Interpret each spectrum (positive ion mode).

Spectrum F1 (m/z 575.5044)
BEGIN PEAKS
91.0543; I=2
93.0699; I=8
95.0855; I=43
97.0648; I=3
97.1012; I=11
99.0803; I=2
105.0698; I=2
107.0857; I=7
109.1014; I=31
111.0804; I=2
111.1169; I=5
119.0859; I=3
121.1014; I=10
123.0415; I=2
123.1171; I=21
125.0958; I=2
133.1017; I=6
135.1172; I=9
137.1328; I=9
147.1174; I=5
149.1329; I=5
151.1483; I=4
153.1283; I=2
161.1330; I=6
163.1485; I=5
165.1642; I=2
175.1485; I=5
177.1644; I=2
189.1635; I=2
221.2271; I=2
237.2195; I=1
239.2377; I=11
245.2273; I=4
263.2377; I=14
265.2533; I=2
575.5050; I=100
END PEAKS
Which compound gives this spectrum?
The ion is C37H67O4+. Likely class: Glycerolipids. Elutes at 15.4 min.
Fragment ions: 91.0543 = C7H7+; 93.0699 = C7H9+; 95.0855 = C7H11+; 97.0648 = C6H9O+; 97.1012 = C7H13+; 99.0803 = C6H11O+; 105.0698 = C8H9+; 107.0857 = C8H11+; 109.1014 = C8H13+; 111.0804 = C7H11O+; 111.1169 = C8H15+; 119.0859 = C9H11+; 121.1014 = C9H13+; 123.1171 = C9H15+; 133.1017 = C10H13+; 135.1172 = C10H15+; 137.1328 = C10H17+; 147.1174 = C11H15+; 149.1329 = C11H17+; 151.1483 = C11H19+; 153.1283 = C10H17O+; 161.1330 = C12H17+; 163.1485 = C12H19+; 165.1642 = C12H21+; 175.1485 = C13H19+; 177.1644 = C13H21+; 189.1635 = C14H21+; 221.2271 = C16H29+; 239.2377 = C16H31O+; 245.2273 = C18H29+; 263.2377 = C18H31O+; 265.2533 = C18H33O+; 575.5050 = C37H67O4+ (precursor)

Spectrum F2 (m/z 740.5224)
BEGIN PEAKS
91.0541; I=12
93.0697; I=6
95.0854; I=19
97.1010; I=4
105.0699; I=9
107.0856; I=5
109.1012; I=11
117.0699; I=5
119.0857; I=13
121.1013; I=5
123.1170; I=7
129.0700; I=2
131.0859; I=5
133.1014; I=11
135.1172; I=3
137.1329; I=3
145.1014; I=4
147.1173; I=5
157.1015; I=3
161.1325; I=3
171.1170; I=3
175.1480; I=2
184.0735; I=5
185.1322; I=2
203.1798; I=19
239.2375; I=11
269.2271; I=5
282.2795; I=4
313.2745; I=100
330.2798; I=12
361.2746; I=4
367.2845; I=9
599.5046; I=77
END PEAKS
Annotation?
The ion is C41H75NO8P+. Elutes at 19.2 min.
Fragment ions: 91.0541 = C7H7+; 93.0697 = C7H9+; 95.0854 = C7H11+; 97.1010 = C7H13+; 105.0699 = C8H9+; 107.0856 = C8H11+; 109.1012 = C8H13+; 117.0699 = C9H9+; 119.0857 = C9H11+; 121.1013 = C9H13+; 123.1170 = C9H15+; 131.0859 = C10H11+; 133.1014 = C10H13+; 147.1173 = C11H15+; 184.0735 = C5H15NO4P+; 203.1798 = C15H23+; 239.2375 = C16H31O+; 269.2271 = C20H29+; 282.2795 = C18H36NO+; 313.2745 = C19H37O3+; 330.2798 = C22H36NO+; 361.2746 = C23H37O3+; 367.2845 = C22H39O4+; 599.5046 = C39H67O4+

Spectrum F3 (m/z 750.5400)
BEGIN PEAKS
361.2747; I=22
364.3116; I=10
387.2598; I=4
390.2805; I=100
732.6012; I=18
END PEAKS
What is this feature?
The ion is C43H77NO7P+. Elutes at 20.4 min.
Fragment ions: 361.2747 = C23H37O3+; 390.2805 = C27H36NO+

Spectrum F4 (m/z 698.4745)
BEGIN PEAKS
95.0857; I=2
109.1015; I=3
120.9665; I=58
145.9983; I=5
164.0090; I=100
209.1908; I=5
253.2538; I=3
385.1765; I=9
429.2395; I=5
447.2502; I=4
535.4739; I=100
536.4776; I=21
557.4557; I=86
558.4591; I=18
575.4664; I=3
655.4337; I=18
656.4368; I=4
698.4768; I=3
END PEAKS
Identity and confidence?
Ion C36H70NNaO8P+, likely [M+Na]+ of C36H70NO8P; structure open. Likely class: Glycerophospholipids. Elutes at 18.0 min.
Fragment ions: 145.9983 = C2H6NNaO3P+; 164.0090 = C2H8NNaO4P+; 209.1908 = C14H25O+; 385.1765 = C17H31NaO6P+; 535.4739 = C34H63O4+; 557.4557 = C34H62NaO4+; 655.4337 = C34H65NaO8P+; 698.4768 = C36H70NNaO8P+ (precursor)

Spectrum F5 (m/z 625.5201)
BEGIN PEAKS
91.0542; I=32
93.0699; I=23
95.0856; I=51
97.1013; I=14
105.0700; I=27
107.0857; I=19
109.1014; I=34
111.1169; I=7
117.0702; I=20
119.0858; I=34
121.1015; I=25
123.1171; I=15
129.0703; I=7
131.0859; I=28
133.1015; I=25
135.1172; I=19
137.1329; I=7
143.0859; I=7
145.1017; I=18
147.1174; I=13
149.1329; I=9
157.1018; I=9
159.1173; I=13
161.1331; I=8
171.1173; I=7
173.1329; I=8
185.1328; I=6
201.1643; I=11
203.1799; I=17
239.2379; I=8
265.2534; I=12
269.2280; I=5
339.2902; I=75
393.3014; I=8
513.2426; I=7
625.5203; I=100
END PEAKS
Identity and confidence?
Ion C41H69O4+, likely [M+H-H2O]+ of C41H70O5; structure open. Likely class: Glycerolipids. Elutes at 15.2 min.
Fragment ions: 91.0542 = C7H7+; 93.0699 = C7H9+; 95.0856 = C7H11+; 97.1013 = C7H13+; 105.0700 = C8H9+; 107.0857 = C8H11+; 109.1014 = C8H13+; 111.1169 = C8H15+; 117.0702 = C9H9+; 119.0858 = C9H11+; 121.1015 = C9H13+; 123.1171 = C9H15+; 129.0703 = C10H9+; 131.0859 = C10H11+; 133.1015 = C10H13+; 135.1172 = C10H15+; 137.1329 = C10H17+; 143.0859 = C11H11+; 145.1017 = C11H13+; 147.1174 = C11H15+; 149.1329 = C11H17+; 157.1018 = C12H13+; 159.1173 = C12H15+; 161.1331 = C12H17+; 171.1173 = C13H15+; 173.1329 = C13H17+; 185.1328 = C14H17+; 201.1643 = C15H21+; 203.1799 = C15H23+; 239.2379 = C16H31O+; 265.2534 = C18H33O+; 269.2280 = C20H29+; 339.2902 = C21H39O3+; 393.3014 = C24H41O4+; 625.5203 = C41H69O4+ (precursor)

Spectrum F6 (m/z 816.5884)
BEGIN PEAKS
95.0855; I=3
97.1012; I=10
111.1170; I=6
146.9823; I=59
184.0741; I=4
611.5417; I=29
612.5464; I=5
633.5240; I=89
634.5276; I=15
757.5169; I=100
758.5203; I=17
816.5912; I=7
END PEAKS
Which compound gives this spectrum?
Ion C46H84NNaO7P+, likely [M+Na]+ of C46H84NO7P; structure open. Elutes at 20.0 min.
Fragment ions: 97.1012 = C7H13+; 111.1170 = C8H15+; 146.9823 = C2H5NaO4P+; 611.5417 = C41H71O3+; 757.5169 = C43H75NaO7P+; 816.5912 = C46H84NNaO7P+ (precursor)

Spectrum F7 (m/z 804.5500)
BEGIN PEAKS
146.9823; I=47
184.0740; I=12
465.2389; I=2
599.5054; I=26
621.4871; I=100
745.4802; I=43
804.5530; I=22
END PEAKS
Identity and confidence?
Ion C44H80NNaO8P+, likely [M+Na]+ of C44H80NO8P; structure open. Elutes at 18.0 min.
Fragment ions: 146.9823 = C2H5NaO4P+; 599.5054 = C39H67O4+; 745.4802 = C41H71NaO8P+; 804.5530 = C44H80NNaO8P+ (precursor)

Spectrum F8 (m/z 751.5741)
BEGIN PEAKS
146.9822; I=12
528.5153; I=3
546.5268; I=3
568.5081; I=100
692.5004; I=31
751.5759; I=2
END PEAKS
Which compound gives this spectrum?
Lipid SM 36:2;O2 (C41H81N2O6P, [M+Na]+); chains and positions are not fixed. Elutes at 18.6 min.
Fragment ions: 146.9822 = C2H5NaO4P+; 692.5004 = C38H72NNaO6P+; 751.5759 = C41H81N2NaO6P+ (precursor)

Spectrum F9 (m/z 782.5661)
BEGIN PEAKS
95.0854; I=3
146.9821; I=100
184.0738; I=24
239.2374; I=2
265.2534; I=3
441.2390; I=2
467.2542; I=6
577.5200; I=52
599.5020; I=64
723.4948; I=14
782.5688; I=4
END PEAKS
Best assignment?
Lipid PC 34:1 (C42H82NO8P, [M+Na]+); chains and positions are not fixed. Elutes at 20.5 min.
Fragment ions: 146.9821 = C2H5NaO4P+; 467.2542 = C23H41NaO6P+; 723.4948 = C39H73NaO8P+; 782.5688 = C42H82NNaO8P+ (precursor)

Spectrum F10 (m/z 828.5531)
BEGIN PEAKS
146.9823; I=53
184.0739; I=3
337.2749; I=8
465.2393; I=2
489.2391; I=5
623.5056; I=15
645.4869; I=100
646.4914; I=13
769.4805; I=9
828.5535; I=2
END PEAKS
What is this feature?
Ion C46H80NNaO8P+, likely [M+Na]+ of C46H80NO8P; structure open. Elutes at 17.3 min.
Fragment ions: 146.9823 = C2H5NaO4P+; 337.2749 = C21H37O3+; 623.5056 = C41H67O4+; 769.4805 = C43H71NaO8P+; 828.5535 = C46H80NNaO8P+ (precursor)

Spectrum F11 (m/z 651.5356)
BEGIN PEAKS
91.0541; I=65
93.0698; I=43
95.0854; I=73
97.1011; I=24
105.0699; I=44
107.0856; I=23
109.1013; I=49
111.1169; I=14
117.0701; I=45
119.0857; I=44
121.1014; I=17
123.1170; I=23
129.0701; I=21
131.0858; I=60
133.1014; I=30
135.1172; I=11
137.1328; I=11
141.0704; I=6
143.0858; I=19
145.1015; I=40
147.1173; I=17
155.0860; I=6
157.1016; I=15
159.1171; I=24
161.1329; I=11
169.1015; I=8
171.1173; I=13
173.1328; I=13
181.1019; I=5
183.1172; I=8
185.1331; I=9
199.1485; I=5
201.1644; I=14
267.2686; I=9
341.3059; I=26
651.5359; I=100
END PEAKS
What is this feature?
Ion C43H71O4+, likely [M+H-H2O]+ of C43H72O5; structure open. Elutes at 16.7 min.
Fragment ions: 91.0541 = C7H7+; 93.0698 = C7H9+; 95.0854 = C7H11+; 97.1011 = C7H13+; 105.0699 = C8H9+; 107.0856 = C8H11+; 109.1013 = C8H13+; 111.1169 = C8H15+; 117.0701 = C9H9+; 119.0857 = C9H11+; 121.1014 = C9H13+; 123.1170 = C9H15+; 129.0701 = C10H9+; 131.0858 = C10H11+; 133.1014 = C10H13+; 135.1172 = C10H15+; 137.1328 = C10H17+; 141.0704 = C11H9+; 143.0858 = C11H11+; 145.1015 = C11H13+; 147.1173 = C11H15+; 155.0860 = C12H11+; 157.1016 = C12H13+; 159.1171 = C12H15+; 161.1329 = C12H17+; 169.1015 = C13H13+; 171.1173 = C13H15+; 173.1328 = C13H17+; 181.1019 = C14H13+; 183.1172 = C14H15+; 185.1331 = C14H17+; 199.1485 = C15H19+; 201.1644 = C15H21+; 267.2686 = C18H35O+; 341.3059 = C21H41O3+; 651.5359 = C43H71O4+ (precursor)

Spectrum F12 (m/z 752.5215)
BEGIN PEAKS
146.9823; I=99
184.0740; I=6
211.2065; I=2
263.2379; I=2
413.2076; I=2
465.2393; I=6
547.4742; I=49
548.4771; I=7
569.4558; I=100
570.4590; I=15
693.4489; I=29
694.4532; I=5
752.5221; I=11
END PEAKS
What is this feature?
Ion C40H76NNaO8P+, likely [M+Na]+ of C40H76NO8P; structure open. Likely class: Glycerophospholipids. Elutes at 16.7 min.
Fragment ions: 146.9823 = C2H5NaO4P+; 465.2393 = C23H39NaO6P+; 547.4742 = C35H63O4+; 693.4489 = C37H67NaO8P+; 752.5221 = C40H76NNaO8P+ (precursor)

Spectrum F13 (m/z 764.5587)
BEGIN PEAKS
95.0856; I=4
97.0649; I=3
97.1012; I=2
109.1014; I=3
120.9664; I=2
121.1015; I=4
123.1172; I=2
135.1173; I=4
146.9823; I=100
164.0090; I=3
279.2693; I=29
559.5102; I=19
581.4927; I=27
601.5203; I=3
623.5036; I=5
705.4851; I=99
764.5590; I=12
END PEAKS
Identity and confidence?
Ion C42H80NNaO7P+, likely [M+Na]+ of C42H80NO7P; structure open. Elutes at 20.0 min.
Fragment ions: 95.0856 = C7H11+; 146.9823 = C2H5NaO4P+; 279.2693 = C19H35O+; 559.5102 = C37H67O3+; 705.4851 = C39H71NaO7P+; 764.5590 = C42H80NNaO7P+ (precursor)

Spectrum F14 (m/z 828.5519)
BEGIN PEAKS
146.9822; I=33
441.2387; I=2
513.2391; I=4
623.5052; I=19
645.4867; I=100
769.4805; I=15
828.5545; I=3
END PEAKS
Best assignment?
Ion C46H80NNaO8P+, likely [M+Na]+ of C46H80NO8P; structure open. Elutes at 18.2 min.
Fragment ions: 146.9822 = C2H5NaO4P+; 769.4805 = C43H71NaO8P+; 828.5545 = C46H80NNaO8P+ (precursor)

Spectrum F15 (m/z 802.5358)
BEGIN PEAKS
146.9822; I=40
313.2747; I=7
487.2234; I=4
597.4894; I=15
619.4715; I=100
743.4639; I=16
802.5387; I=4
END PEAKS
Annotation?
Ion C44H78NNaO8P+, likely [M+Na]+ of C44H78NO8P; structure open. Likely class: Glycerophospholipids. Elutes at 17.3 min.
Fragment ions: 146.9822 = C2H5NaO4P+; 313.2747 = C19H37O3+; 487.2234 = C25H37NaO6P+; 743.4639 = C41H69NaO8P+; 802.5387 = C44H78NNaO8P+ (precursor)

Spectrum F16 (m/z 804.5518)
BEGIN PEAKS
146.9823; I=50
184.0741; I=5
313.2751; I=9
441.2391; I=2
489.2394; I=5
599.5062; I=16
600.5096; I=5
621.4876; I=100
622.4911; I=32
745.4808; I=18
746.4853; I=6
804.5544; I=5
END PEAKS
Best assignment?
Ion C44H80NNaO8P+, likely [M+Na]+ of C44H80NO8P; structure open. Likely class: Glycerophospholipids. Elutes at 18.6 min.
Fragment ions: 146.9823 = C2H5NaO4P+; 313.2751 = C19H37O3+; 489.2394 = C25H39NaO6P+; 599.5062 = C39H67O4+; 745.4808 = C41H71NaO8P+; 804.5544 = C44H80NNaO8P+ (precursor)

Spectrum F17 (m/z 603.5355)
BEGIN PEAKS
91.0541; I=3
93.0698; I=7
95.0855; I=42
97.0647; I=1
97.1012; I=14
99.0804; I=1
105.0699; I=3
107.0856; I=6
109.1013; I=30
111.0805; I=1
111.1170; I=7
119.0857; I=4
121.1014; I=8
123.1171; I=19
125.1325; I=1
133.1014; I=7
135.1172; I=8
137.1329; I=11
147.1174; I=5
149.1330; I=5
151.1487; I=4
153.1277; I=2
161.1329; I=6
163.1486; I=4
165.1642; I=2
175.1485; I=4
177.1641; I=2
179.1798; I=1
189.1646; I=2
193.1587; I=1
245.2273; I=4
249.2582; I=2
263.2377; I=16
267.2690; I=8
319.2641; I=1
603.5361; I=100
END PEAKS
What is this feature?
Ion C39H71O4+, likely [M+H-H2O]+ of C39H72O5; structure open. Likely class: Glycerolipids. Elutes at 17.3 min.
Fragment ions: 91.0541 = C7H7+; 93.0698 = C7H9+; 95.0855 = C7H11+; 97.1012 = C7H13+; 105.0699 = C8H9+; 107.0856 = C8H11+; 109.1013 = C8H13+; 111.1170 = C8H15+; 119.0857 = C9H11+; 121.1014 = C9H13+; 123.1171 = C9H15+; 133.1014 = C10H13+; 135.1172 = C10H15+; 137.1329 = C10H17+; 147.1174 = C11H15+; 149.1330 = C11H17+; 151.1487 = C11H19+; 153.1277 = C10H17O+; 161.1329 = C12H17+; 163.1486 = C12H19+; 175.1485 = C13H19+; 177.1641 = C13H21+; 189.1646 = C14H21+; 245.2273 = C18H29+; 249.2582 = C18H33+; 263.2377 = C18H31O+; 267.2690 = C18H35O+; 603.5361 = C39H71O4+ (precursor)

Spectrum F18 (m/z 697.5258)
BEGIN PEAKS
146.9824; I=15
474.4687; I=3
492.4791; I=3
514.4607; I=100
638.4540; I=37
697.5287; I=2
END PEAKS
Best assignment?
Lipid SM 32:1;O2 (C37H75N2O6P, [M+Na]+); chains and positions are not fixed. Elutes at 16.0 min.
Fragment ions: 146.9824 = C2H5NaO4P+; 638.4540 = C34H66NNaO6P+; 697.5287 = C37H75N2NaO6P+ (precursor)

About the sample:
Acquired on: LTQ Velos ETD
Preparation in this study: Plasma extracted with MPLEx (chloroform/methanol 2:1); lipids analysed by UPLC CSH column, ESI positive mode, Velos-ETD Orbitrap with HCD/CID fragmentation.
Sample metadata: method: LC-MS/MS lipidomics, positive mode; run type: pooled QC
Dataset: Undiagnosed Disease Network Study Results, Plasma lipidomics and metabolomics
